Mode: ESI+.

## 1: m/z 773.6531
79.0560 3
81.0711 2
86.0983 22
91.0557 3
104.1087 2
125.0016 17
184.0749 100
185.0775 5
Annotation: Level 3: SM 39:1;O2 | C44H89N2O6P | [M+H]+. RT 5.2 min.

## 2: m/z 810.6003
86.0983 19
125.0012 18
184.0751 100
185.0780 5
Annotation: PC 38:4, C46H84NO8P, [M+H]+; phosphatidylcholine by its class-specific fragments. Sum composition; the individual chains are not resolved. RT 3.6 min.
Assigned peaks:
m/z 184.0751 C12H10NO+

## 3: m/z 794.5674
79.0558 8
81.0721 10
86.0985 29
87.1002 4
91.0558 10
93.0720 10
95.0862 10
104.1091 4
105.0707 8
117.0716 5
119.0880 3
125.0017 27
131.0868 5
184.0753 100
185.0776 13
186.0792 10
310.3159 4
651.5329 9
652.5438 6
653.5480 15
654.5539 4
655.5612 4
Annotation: The ion is C45H81NO8P+. Likely class: Glycerophospholipids. Estimated probability 0.99. RT 3.7 min.
Assigned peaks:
m/z 95.0862 C7H11+
m/z 105.0707 C8H9+
m/z 131.0868 C10H11+
m/z 184.0753 C12H10NO+
m/z 652.5438 C39H75NO4P+

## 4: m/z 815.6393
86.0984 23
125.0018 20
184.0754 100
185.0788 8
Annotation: Unknown. RT 4.7 min.

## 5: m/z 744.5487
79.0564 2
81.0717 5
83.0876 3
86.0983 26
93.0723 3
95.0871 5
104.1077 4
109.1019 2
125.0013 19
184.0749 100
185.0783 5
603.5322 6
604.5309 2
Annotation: The ion is C41H79NO8P+. Estimated probability 0.99. RT 3.9 min.
Assigned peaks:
m/z 603.5322 C39H71O4+

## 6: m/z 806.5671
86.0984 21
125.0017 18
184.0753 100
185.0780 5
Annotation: phosphatidylcholine; PC 38:6; C46H80NO8P; [M+H]+. Sum composition; the individual chains are not resolved. RT 5.2 min.
Assigned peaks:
m/z 184.0753 C12H10NO+

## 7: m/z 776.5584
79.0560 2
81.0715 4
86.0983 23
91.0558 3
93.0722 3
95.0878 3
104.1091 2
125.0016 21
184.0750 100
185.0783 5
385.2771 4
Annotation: The ion is C45H79NO7P+. Likely class: Glycerophospholipids. Estimated probability 0.98. RT 5.6 min.
Assigned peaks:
m/z 184.0750 C12H10NO+

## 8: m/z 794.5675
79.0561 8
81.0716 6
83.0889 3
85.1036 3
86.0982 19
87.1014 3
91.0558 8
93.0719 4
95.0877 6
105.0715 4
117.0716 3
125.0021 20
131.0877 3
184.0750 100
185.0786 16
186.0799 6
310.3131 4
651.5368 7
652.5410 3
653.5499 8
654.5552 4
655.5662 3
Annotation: The ion is C45H81NO8P+. Likely class: Glycerophospholipids. Estimated probability 0.99. RT 4.3 min.
Assigned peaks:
m/z 184.0750 C12H10NO+
m/z 653.5499 C43H73O4+

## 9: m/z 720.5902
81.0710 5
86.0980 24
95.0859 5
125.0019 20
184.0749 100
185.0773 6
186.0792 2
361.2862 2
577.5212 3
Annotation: [M+H]+ of PC O-32:0, C40H82NO7P (rule-based lipid annotation). RT 4.7 min.
Assigned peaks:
m/z 81.0710 C6H9+
m/z 95.0859 C7H11+

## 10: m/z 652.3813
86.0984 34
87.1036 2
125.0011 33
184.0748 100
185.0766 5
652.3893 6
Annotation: Best ion formula, uncertain: C31H59NO11P+. RT 3.1 min.

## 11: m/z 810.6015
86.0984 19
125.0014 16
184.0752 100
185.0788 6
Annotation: PC 38:4, C46H84NO8P, [M+H]+; phosphatidylcholine by its class-specific fragments. Sum composition; the individual chains are not resolved. RT 4.5 min.
Assigned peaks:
m/z 184.0752 C12H10NO+

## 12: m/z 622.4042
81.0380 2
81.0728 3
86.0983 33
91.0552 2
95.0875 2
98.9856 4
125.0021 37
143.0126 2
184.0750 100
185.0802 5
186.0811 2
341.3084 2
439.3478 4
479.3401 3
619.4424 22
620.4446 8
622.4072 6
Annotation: C31H61NO9P+; most likely C31H61NO9P as [M]+. No structure assigned. Likely class: Glycerophospholipids. Estimated probability 0.92. RT 3.5 min.
Assigned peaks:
m/z 184.0750 C12H10NO+
m/z 622.4072 precursor

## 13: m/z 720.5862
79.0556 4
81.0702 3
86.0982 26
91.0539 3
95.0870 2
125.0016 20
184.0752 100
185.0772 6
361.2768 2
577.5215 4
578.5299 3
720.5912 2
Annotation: Lipid: PC O-32:0 (C40H82NO7P, [M+H]+). RT 5.3 min.
Assigned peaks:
m/z 184.0752 C12H10NO+
m/z 720.5912 precursor

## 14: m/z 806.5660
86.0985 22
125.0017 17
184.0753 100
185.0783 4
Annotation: Fragments are those of a phosphatidylcholine. Mass fits PC 38:6, C46H80NO8P, as [M+H]+. Sum composition; the individual chains are not resolved. RT 4.1 min.
Assigned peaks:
m/z 184.0753 C12H10NO+

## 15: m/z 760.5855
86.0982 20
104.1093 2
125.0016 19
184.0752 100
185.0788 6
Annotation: PC 34:1, C42H82NO8P, [M+H]+; phosphatidylcholine by its class-specific fragments. RT 3.4 min.
Assigned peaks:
m/z 184.0752 C12H10NO+

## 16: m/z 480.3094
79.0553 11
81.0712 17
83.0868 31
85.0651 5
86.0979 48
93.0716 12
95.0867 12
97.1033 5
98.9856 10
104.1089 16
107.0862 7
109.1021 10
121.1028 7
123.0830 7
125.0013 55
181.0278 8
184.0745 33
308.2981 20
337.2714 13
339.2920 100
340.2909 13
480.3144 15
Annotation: The ion is C23H47NO7P+. Estimated probability 0.94. RT 3.0 min.
Assigned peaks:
m/z 79.0553 C6H7+
m/z 81.0712 C6H9+
m/z 83.0868 C6H11+
m/z 85.0651 C5H9O+
m/z 95.0867 C7H11+
m/z 107.0862 C8H11+
m/z 109.1021 C8H13+
m/z 339.2920 C21H39O3+
m/z 480.3144 precursor

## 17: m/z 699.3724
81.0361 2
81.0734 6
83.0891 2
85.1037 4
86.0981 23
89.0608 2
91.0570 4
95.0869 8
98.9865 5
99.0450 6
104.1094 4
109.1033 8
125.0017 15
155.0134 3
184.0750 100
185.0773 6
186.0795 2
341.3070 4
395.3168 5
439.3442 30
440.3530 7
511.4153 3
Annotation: Not annotated. RT 3.5 min.

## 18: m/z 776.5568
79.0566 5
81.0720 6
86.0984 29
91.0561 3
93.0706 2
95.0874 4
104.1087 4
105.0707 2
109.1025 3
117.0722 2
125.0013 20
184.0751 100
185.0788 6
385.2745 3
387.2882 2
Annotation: Best ion formula, uncertain: C45H79NO7P+. Another ion of the same compound would help confirm this. Estimated probability 0.67. RT 4.5 min.
Assigned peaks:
m/z 184.0751 C12H10NO+

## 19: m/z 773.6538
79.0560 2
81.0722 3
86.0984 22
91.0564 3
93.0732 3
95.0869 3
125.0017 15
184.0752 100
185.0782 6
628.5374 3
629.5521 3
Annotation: Level 3: SM 39:1;O2 | C44H89N2O6P | [M+H]+. Sum composition; the individual chains are not resolved. RT 4.7 min.
Assigned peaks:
m/z 184.0752 C12H10NO+

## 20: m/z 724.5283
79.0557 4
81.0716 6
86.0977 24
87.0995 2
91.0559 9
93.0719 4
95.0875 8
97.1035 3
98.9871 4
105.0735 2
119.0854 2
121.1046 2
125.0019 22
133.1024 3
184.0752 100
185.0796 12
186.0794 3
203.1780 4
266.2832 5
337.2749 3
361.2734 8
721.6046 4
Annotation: The ion is C41H75NO7P+. Likely class: Glycerophospholipids. Estimated probability 0.92. RT 5.4 min.
Assigned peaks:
m/z 86.0977 C5H12N+
m/z 184.0752 C12H10NO+
m/z 266.2832 C18H36N+
m/z 361.2734 C23H37O3+

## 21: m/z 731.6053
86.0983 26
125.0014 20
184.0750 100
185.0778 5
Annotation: [M+H]+ of SM 36:1;O2, C41H83N2O6P (rule-based lipid annotation). Only the total of carbons and double bonds is known. RT 4.6 min.
Assigned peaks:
m/z 184.0750 C12H10NO+

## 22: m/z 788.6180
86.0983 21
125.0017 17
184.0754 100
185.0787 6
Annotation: PC 36:1, C44H86NO8P, [M+H]+; phosphatidylcholine by its class-specific fragments. RT 4.2 min.
Assigned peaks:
m/z 184.0754 C12H10NO+

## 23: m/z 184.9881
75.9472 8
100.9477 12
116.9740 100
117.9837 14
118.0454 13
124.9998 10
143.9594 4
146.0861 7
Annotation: No confident match or formula. RT 4.7 min.

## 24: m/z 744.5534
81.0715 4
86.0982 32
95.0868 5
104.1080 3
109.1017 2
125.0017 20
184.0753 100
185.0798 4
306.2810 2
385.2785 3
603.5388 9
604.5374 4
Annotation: The ion is C41H79NO8P+. Likely class: Glycerophospholipids. Estimated probability 0.99. RT 4.4 min.
Assigned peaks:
m/z 95.0868 C7H11+
m/z 184.0753 C12H10NO+
m/z 603.5388 C39H71O4+

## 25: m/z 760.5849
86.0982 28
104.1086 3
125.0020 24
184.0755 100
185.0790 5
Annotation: Fragments are those of a phosphatidylcholine. Mass fits PC 34:1, C42H82NO8P, as [M+H]+. Only the total of carbons and double bonds is known. RT 6.8 min.
Assigned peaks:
m/z 184.0755 C12H10NO+

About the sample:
Species: Mus musculus
MS platform: maXis
Health: uninfected control
Material: heart tissue
Title: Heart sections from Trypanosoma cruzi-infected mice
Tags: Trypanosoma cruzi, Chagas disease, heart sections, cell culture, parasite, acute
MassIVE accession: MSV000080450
